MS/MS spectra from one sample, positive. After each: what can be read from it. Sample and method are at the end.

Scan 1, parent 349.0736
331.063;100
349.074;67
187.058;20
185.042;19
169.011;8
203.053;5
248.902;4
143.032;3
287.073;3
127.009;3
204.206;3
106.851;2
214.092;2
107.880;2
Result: Ion C11H18NaO11+, likely [M+Na]+ of C11H18O11; structure open. Retention time: 3.7 min.
Assigned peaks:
349.074 = precursor
331.063 = C11H16NaO10+
203.053 = C6H12NaO6+
187.058 = C6H12NaO5+
185.042 = C6H10NaO5+
169.011 = C5H6NaO5+

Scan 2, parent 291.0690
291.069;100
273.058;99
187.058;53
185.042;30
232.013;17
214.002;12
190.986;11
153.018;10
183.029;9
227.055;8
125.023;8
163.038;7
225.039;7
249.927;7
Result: Ion formula C9H16NaO9+; adduct and structure open. Retention time: 3.7 min.
Assigned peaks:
291.069 = precursor
273.058 = C9H14NaO8+
187.058 = C6H12NaO5+
185.042 = C6H10NaO5+
183.029 = C8H7O5+
153.018 = C7H5O4+
125.023 = C6H5O3+
Structure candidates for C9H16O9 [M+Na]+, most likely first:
deamino-beta-neuraminic acid, O=C(O)C1(O)CC(O)C(O)C(C(O)C(O)CO)O1, p=0.25
other, p=0.75

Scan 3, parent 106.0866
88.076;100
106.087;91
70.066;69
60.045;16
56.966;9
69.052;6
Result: Ion formula C4H12NO2+; adduct and structure open. Class: Organonitrogen compounds. May be an in-source fragment. Retention time: 3.9 min.
Assigned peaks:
106.087 = precursor
88.076 = C4H10NO+
70.066 = C4H8N+
60.045 = C2H6NO+

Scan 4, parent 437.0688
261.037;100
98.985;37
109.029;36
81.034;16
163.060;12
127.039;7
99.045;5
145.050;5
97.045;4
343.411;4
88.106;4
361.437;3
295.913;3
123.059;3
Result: Ion C12H22O15P+, likely [M+H]+ of C12H21O15P; structure open. Class: Organooxygen compounds. Retention time: 3.9 min.
Assigned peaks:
261.037 = C6H14O9P+
163.060 = C6H11O5+
145.050 = C6H9O4+
127.039 = C6H7O3+
109.029 = C6H5O2+
99.045 = C5H7O2+
98.985 = H4O4P+
81.034 = C5H5O+
Structure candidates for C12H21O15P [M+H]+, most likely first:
O=C(O)C1OC(OC2C(O)C(O)C(O)C(OP(=O)(O)O)C2O)C(O)C(O)C1O (in silico), p=0.06
O=C(O)C1OC(OC2C(O)C(O)C(O)C(O)C2OP(=O)(O)O)C(O)C(O)C1O (in silico), p=0.05
other, p=0.89

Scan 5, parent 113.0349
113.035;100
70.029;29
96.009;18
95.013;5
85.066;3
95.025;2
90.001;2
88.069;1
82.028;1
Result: Ion C4H5N2O2+, likely [M+H]+ of C4H4N2O2; structure open. Class: Diazines. Retention time: 4.0 min.
Assigned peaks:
113.035 = precursor
96.009 = C4H2NO2+
95.025 = C4H3N2O+
70.029 = C3H4NO+
Structure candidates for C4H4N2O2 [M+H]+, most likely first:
Uracil, O=c1cc[nH]c(=O)[nH]1, p=0.39
other, p=0.61

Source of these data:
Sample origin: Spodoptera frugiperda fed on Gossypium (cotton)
MS platform: Q Exactive
Preparation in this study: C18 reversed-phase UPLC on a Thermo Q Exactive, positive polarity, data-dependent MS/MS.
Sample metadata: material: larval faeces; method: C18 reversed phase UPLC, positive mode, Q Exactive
Study: Massive Cotton pos gutcontent faeces
Repository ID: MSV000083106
